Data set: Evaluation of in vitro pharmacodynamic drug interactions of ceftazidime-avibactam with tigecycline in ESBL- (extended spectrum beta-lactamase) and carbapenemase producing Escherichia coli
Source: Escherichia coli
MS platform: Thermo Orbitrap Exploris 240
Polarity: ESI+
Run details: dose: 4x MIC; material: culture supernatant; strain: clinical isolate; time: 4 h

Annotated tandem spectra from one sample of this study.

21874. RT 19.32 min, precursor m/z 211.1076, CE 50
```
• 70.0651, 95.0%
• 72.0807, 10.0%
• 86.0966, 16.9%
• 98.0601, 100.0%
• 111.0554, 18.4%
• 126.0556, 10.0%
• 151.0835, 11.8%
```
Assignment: Ion formula C10H15N2O3+; adduct and structure open. (p = 0.99).
Structure candidates for C10H14N2O3 [M+H]+, most likely first: Cyclic-Pro-hyp, O=C1C2CC(O)CN2C(=O)C2CCCN12 (0.10); other (0.90)
Peak assignments: 70.0651: C4H8N+; 72.0807: C4H10N+; 86.0966: C5H12N+; 98.0601: C5H8NO+; 111.0554: C5H7N2O+; 126.0556: C6H8NO2+

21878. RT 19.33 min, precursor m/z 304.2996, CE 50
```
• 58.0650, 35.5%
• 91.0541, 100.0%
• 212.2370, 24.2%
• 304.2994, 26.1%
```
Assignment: Ion formula C21H38N+; adduct and structure open. (p = 1.00).
Peak assignments: 58.0650: C3H8N+; 91.0541: C7H7+; 212.2370: C14H30N+; 304.2994: C21H38N+ (precursor)

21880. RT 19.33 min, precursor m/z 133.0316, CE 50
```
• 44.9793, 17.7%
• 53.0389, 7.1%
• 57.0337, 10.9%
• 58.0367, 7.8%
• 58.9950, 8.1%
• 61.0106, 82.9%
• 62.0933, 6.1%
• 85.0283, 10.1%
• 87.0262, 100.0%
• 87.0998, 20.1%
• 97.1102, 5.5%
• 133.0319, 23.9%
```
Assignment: Ion formula C5H9O2S+; adduct and structure open. (p = 1.00).
Peak assignments: 44.9793: CHS+; 53.0389: C4H5+; 57.0337: C3H5O+; 58.9950: C2H3S+; 61.0106: C2H5S+; 85.0283: C4H5O2+; 87.0262: C4H7S+; 133.0319: C5H9O2S+ (precursor)

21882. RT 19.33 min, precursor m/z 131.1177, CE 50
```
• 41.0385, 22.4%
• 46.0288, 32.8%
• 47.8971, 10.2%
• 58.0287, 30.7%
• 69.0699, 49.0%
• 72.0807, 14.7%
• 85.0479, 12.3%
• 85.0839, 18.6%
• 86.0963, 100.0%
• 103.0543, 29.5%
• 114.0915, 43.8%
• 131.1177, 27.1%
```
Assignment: Ion C6H15N2O+, likely [M+H]+ of C6H14N2O; structure open. (p = 0.97).
Structure candidates for C6H14N2O [M+H]+, most likely first: N-(5-aminopentyl)formamide, NCCCCCNC=O (0.45); other (0.55)
Peak assignments: 41.0385: C3H5+; 46.0288: CH4NO+; 58.0287: C2H4NO+; 69.0699: C5H9+; 72.0807: C4H10N+; 86.0963: C5H12N+; 114.0915: C6H12NO+; 131.1177: C6H15N2O+ (precursor)

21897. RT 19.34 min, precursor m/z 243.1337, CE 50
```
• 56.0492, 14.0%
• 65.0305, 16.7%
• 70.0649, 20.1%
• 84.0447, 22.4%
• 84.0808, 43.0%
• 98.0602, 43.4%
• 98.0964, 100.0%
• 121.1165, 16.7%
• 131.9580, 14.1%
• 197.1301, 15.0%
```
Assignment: Ion formula C11H19N2O4+; adduct and structure open. (p = 0.99).
Peak assignments: 56.0492: C3H6N+; 70.0649: C4H8N+; 84.0447: C4H6NO+; 84.0808: C5H10N+; 98.0602: C5H8NO+; 98.0964: C6H12N+

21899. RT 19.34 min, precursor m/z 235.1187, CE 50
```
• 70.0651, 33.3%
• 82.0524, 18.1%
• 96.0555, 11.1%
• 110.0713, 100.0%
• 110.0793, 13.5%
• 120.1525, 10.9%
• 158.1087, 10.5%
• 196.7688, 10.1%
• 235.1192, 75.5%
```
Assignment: Cyclo(his-pro), O=C1C(Cc2cnc[nH]2)N=C(O)C2CCCN12; C11H14N4O2, [M+H]+. No standard was run. Likely class: Carboxylic acids and derivatives. (p = 0.94).
Structure candidates for C11H14N4O2 [M+H]+, most likely first: Cyclo(his-pro), O=C1C(Cc2cnc[nH]2)N=C(O)C2CCCN12 (0.94); other (0.06)
Peak assignments: 70.0651: C4H8N+ pyrrolinium (proline/pyrrolidine immonium); 96.0555: C4H6N3+; 110.0713: C5H8N3+ histidine immonium; 235.1192: C11H15N4O2+ (precursor)

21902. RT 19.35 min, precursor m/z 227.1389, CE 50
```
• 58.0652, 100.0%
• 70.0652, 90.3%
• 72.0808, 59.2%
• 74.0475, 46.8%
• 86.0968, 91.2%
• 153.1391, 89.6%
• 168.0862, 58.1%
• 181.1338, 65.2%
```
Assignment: Ion C11H19N2O3+, likely [M+H]+ of C11H18N2O3; structure open. (p = 0.93).
Structure candidates for C11H18N2O3 [M+H]+, most likely first: cyclo(L-Leu-L-4-Hyp), CC(C)CC1NC(=O)C2CC(O)CN2C1=O (0.12); CC(C)CC1NC(=O)C2C(O)CCN2C1=O (0.10); CCC(C)C1NC(=O)C2C(O)CCN2C1=O (0.07); CCC(C)C1NC(=O)C2CCC(O)N2C1=O (0.04); Staphyloamide A, CCC(C)C1NC(=O)C2(O)CCCN2C1=O (0.04); other (0.63)
Peak assignments: 58.0652: C3H8N+; 70.0652: C4H8N+; 72.0808: C4H10N+; 86.0968: C5H12N+; 153.1391: C9H17N2+; 181.1338: C10H17N2O+

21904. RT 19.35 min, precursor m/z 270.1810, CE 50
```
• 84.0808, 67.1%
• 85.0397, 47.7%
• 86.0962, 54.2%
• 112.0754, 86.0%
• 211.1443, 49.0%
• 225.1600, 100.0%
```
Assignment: Ion formula C13H24N3O3+; adduct and structure open. Likely class: Carboxylic acids and derivatives. (p = 0.94).
Peak assignments: 84.0808: C5H10N+; 85.0397: C3H5N2O+; 86.0962: C5H12N+; 112.0754: C6H10NO+; 211.1443: C11H19N2O2+; 225.1600: C12H21N2O2+

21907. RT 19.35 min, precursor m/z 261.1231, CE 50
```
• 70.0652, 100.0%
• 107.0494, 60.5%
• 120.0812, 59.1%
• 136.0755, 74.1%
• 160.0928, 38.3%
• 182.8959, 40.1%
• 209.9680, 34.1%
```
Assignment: cyclo(tyrosyl-prolyl), O=C1NC(Cc2ccc(O)cc2)C(=O)N2CCCC12 or a close isomer (C14H16N2O3, [M+H]+). (p = 0.92).
Structure candidates for C14H16N2O3 [M+H]+, most likely first: cyclo(tyrosyl-prolyl), O=C1NC(Cc2ccc(O)cc2)C(=O)N2CCCC12 (0.45); other (0.55)
Peak assignments: 70.0652: C4H8N+; 107.0494: C7H7O+; 120.0812: C8H10N+; 136.0755: C8H10NO+

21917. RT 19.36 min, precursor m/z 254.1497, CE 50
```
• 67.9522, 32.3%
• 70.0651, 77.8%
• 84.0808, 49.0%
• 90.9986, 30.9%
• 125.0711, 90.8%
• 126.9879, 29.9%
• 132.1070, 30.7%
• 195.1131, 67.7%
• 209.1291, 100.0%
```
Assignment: Ion formula C12H20N3O3+; adduct and structure open. (p = 0.92).
Peak assignments: 70.0651: C4H8N+; 84.0808: C5H10N+; 125.0711: C6H9N2O+; 195.1131: C10H15N2O2+; 209.1291: C11H17N2O2+

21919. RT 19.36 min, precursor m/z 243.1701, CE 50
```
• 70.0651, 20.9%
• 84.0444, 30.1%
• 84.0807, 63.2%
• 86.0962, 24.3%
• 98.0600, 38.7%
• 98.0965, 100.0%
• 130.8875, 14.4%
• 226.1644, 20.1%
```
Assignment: Ion formula C12H23N2O3+; adduct and structure open. (p = 0.96).
Peak assignments: 70.0651: C4H8N+; 84.0444: C4H6NO+; 84.0807: C5H10N+; 86.0962: C5H12N+; 98.0600: C5H8NO+; 98.0965: C6H12N+

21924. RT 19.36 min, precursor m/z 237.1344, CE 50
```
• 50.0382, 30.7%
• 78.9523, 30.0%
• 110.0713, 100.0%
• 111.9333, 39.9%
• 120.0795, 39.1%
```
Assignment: Unassigned.

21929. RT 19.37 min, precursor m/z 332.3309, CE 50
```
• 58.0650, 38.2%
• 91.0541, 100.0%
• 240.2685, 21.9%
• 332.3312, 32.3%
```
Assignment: Benzyl-dimethyl-tetradecylammonium, CCCCCCCCCCCCCC[N+](C)(C)Cc1ccccc1 or a close isomer (C23H42N, [M]+). (p = 0.97).
Structure candidates for C23H42N [M]+, most likely first: Benzyl-dimethyl-tetradecylammonium, CCCCCCCCCCCCCC[N+](C)(C)Cc1ccccc1 (0.97); other (0.03)
Peak assignments: 58.0650: C3H8N+; 91.0541: C7H7+; 240.2685: C16H34N+; 332.3312: C23H42N+ (precursor)

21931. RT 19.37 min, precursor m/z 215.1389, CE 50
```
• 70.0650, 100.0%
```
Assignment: Ion C10H19N2O3+, likely [M+H]+ of C10H18N2O3; structure open. Likely class: Carboxylic acids and derivatives. (p = 0.98).
Structure candidates for C10H18N2O3 [M+H]+, most likely first: H-Pro-Val-OH, CC(C)C(NC(=O)C1CCCN1)C(=O)O (0.26); other (0.74)
Peak assignments: 70.0650: C4H8N+

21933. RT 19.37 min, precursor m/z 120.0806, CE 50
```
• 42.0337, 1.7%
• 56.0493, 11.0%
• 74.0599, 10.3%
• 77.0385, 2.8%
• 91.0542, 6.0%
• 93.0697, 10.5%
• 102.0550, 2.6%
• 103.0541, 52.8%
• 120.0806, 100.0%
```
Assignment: Ion formula C8H10N+; adduct and structure open. May be an in-source fragment. (p = 1.00).
Peak assignments: 56.0493: C3H6N+; 77.0385: C6H5+; 91.0542: C7H7+; 93.0697: C7H9+; 103.0541: C8H7+; 120.0806: C8H10N+ (precursor)

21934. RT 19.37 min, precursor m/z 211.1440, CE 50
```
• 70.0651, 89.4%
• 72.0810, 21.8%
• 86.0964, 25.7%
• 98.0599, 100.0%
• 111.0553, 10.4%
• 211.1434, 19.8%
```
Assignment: Ion formula C11H19N2O2+; adduct and structure open. Likely class: Carboxylic acids and derivatives. (p = 1.00).
Peak assignments: 70.0651: C4H8N+; 72.0810: C4H10N+; 86.0964: C5H12N+; 98.0599: C5H8NO+; 111.0553: C5H7N2O+; 211.1434: C11H19N2O2+ (precursor)

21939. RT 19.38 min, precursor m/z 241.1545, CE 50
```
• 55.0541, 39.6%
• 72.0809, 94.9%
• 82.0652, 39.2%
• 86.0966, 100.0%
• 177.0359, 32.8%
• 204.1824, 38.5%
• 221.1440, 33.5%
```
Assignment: Ion formula C12H21N2O3+; adduct and structure open. (p = 0.99).
Peak assignments: 55.0541: C4H7+; 72.0809: C4H10N+; 82.0652: C5H8N+; 86.0966: C5H12N+

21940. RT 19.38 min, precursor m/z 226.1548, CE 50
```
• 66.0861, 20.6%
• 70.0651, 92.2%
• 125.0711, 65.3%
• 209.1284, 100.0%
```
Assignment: Ion formula C11H20N3O2+; adduct and structure open. (p = 0.97).
Peak assignments: 70.0651: C4H8N+; 125.0711: C6H9N2O+; 209.1284: C11H17N2O2+

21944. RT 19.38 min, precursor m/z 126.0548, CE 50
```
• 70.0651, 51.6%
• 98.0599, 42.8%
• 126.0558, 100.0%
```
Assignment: Ion formula C6H8NO2+; adduct and structure open. (p = 1.00).
Peak assignments: 70.0651: C4H8N+; 98.0599: C5H8NO+; 126.0558: C6H8NO2+ (precursor)

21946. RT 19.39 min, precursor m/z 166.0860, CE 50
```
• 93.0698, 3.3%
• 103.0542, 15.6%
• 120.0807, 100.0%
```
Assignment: Putatively Phenylalanine (C9H11NO2, [M+H]+): c1ccccc1CC(N)C(=O)O.
Peak assignments: 93.0698: C7H9+; 103.0542: C8H7+; 120.0807: C8H10N+

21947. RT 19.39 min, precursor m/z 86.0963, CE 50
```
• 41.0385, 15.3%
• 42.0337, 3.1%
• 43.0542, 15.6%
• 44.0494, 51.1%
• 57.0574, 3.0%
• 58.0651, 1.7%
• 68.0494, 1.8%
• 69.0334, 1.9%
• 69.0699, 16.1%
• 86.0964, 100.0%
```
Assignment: Ion formula C5H12N+; adduct and structure open. May be an in-source fragment. (p = 1.00).
Peak assignments: 41.0385: C3H5+; 42.0337: C2H4N+; 43.0542: C3H7+; 44.0494: C2H6N+; 69.0699: C5H9+; 86.0964: C5H12N+ (precursor)

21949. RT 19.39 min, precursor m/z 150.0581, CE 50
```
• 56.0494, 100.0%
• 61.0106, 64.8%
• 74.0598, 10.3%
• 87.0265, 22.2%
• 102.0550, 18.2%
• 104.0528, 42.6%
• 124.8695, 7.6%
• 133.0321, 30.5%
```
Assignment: [M+H]+, C5H11NO2S, C(CC(N)C(=O)O)SC, Methionine [level 2].
Peak assignments: 56.0494: C3H6N+; 61.0106: C2H5S+; 74.0598: C3H8NO+; 87.0265: C4H7S+; 102.0550: C4H8NO2+; 104.0528: C4H10NS+; 133.0321: C5H9O2S+

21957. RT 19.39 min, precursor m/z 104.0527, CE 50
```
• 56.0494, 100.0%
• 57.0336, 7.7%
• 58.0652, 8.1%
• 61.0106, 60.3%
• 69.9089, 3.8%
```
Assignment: Ion formula C4H10NS+; adduct and structure open. May be an in-source fragment. (p = 1.00).
Peak assignments: 56.0494: C3H6N+; 58.0652: C3H8N+; 61.0106: C2H5S+

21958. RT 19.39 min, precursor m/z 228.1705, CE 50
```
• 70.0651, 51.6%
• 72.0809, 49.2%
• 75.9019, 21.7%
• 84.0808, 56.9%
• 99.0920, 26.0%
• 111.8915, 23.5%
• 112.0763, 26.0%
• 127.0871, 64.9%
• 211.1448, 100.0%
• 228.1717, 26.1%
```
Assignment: Ion formula C11H22N3O2+; adduct and structure open. (p = 0.97).
Peak assignments: 70.0651: C4H8N+; 72.0809: C4H10N+; 84.0808: C5H10N+; 99.0920: C5H11N2+; 112.0763: C6H10NO+; 127.0871: C6H11N2O+; 211.1448: C11H19N2O2+; 228.1717: C11H22N3O2+ (precursor)

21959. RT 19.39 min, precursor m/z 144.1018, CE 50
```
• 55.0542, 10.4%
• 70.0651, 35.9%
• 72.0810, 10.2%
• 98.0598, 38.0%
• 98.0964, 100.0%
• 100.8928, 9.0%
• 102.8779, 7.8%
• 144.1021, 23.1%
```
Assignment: Ion formula C7H14NO2+; adduct and structure open. (p = 1.00).
Peak assignments: 55.0542: C4H7+; 70.0651: C4H8N+; 72.0810: C4H10N+; 98.0598: C5H8NO+; 98.0964: C6H12N+; 144.1021: C7H14NO2+ (precursor)

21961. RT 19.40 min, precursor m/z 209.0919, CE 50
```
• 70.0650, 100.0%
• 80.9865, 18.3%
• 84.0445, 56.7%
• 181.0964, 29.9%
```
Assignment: Ion formula C10H13N2O3+; adduct and structure open. (p = 1.00).
Structure candidates, most likely first: 1,7-diazatricyclo[7.3.0.03,7]dodecane-2,6,8-trione, O=C1C2CCC(=O)N2C(=O)C2CCCN12 as [M+H]+ (0.21); Cyclo(Pro-Glu), O=C(O)CCC1NC(=O)C2CCCN2C1=O as [M+H-H2O]+ (0.10); PyroGlu-Pro, O=C1CCC(C(=O)N2CCCC2C(=O)O)N1 as [M+H-H2O]+ (0.06); other (0.63)
Peak assignments: 70.0650: C4H8N+; 84.0445: C4H6NO+; 181.0964: C9H13N2O2+

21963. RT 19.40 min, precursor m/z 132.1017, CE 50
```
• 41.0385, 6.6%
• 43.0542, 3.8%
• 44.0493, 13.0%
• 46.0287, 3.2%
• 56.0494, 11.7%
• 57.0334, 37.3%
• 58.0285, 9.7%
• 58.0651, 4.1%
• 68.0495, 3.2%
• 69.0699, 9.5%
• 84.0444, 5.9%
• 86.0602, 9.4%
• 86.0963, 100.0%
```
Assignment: Ion formula C6H14NO2+; adduct and structure open. Likely class: Carboxylic acids and derivatives. (p = 1.00).
Peak assignments: 41.0385: C3H5+; 44.0493: C2H6N+; 56.0494: C3H6N+; 57.0334: C3H5O+; 58.0285: C2H4NO+; 58.0651: C3H8N+; 69.0699: C5H9+; 84.0444: C4H6NO+; 86.0602: C4H8NO+; 86.0963: C5H12N+

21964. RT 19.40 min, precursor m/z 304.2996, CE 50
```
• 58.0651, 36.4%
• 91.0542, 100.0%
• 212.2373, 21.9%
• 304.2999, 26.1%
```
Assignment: Ion formula C21H38N+; adduct and structure open. Likely class: Benzene and substituted derivatives. (p = 1.00).
Peak assignments: 58.0651: C3H8N+; 91.0542: C7H7+; 212.2373: C14H30N+; 304.2999: C21H38N+ (precursor)

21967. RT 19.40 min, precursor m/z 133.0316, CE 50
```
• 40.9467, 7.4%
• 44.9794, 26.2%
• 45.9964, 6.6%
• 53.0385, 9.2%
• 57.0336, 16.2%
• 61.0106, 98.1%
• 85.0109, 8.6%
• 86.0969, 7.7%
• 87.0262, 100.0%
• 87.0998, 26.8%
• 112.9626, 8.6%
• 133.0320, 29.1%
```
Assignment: Ion formula C5H9O2S+; adduct and structure open. (p = 1.00).
Peak assignments: 44.9794: CHS+; 53.0385: C4H5+; 57.0336: C3H5O+; 61.0106: C2H5S+; 85.0109: C4H5S+; 87.0262: C4H7S+; 133.0320: C5H9O2S+ (precursor)

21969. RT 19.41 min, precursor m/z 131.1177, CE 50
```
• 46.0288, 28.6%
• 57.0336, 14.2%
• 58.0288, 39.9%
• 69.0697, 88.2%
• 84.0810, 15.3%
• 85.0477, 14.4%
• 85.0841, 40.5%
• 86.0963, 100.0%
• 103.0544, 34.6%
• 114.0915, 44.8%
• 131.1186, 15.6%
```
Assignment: Ion C6H15N2O+, likely [M+H]+ of C6H14N2O; structure open. Likely class: Carboxylic acids and derivatives. (p = 0.97).
Structure candidates for C6H14N2O [M+H]+, most likely first: N-(5-aminopentyl)formamide, NCCCCCNC=O (0.45); other (0.55)
Peak assignments: 46.0288: CH4NO+; 57.0336: C3H5O+; 58.0288: C2H4NO+; 69.0697: C5H9+; 84.0810: C5H10N+; 86.0963: C5H12N+; 114.0915: C6H12NO+; 131.1186: C6H15N2O+ (precursor)

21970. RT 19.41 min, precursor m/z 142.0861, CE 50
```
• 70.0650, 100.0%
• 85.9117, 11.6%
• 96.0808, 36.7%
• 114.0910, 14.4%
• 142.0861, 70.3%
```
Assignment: Ion formula C7H12NO2+; adduct and structure open. (p = 1.00).
Structure candidates for C7H11NO2 [M+H]+, most likely first: CC1OC(=O)C2CCCN12 (0.18); other (0.82)
Peak assignments: 70.0650: C4H8N+; 96.0808: C6H10N+; 114.0910: C6H12NO+; 142.0861: C7H12NO2+ (precursor)

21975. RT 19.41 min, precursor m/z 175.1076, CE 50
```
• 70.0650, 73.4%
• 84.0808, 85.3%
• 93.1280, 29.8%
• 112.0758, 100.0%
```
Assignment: Ion formula C7H15N2O3+; adduct and structure open. (p = 0.99).
Structure candidates for C7H14N2O3 [M+H]+, most likely first: N-epsilon-Formyl-L-lysine, NC(CCCCNC=O)C(=O)O (0.20); other (0.80)
Peak assignments: 70.0650: C4H8N+; 84.0808: C5H10N+; 112.0758: C6H10NO+

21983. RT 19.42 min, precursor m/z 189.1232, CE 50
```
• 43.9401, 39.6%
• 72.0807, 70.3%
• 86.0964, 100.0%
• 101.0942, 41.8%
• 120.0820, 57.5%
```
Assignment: Ion formula C8H17N2O3+; adduct and structure open. (p = 0.97).
Structure candidates for C8H16N2O3 [M+H]+, most likely first: Gly-Ile, CCC(C)C(NC(=O)CN)C(=O)O (0.15); Ala-Val, CC(N)C(=O)NC(C(=O)O)C(C)C (0.04); other (0.81)
Peak assignments: 72.0807: C4H10N+; 86.0964: C5H12N+
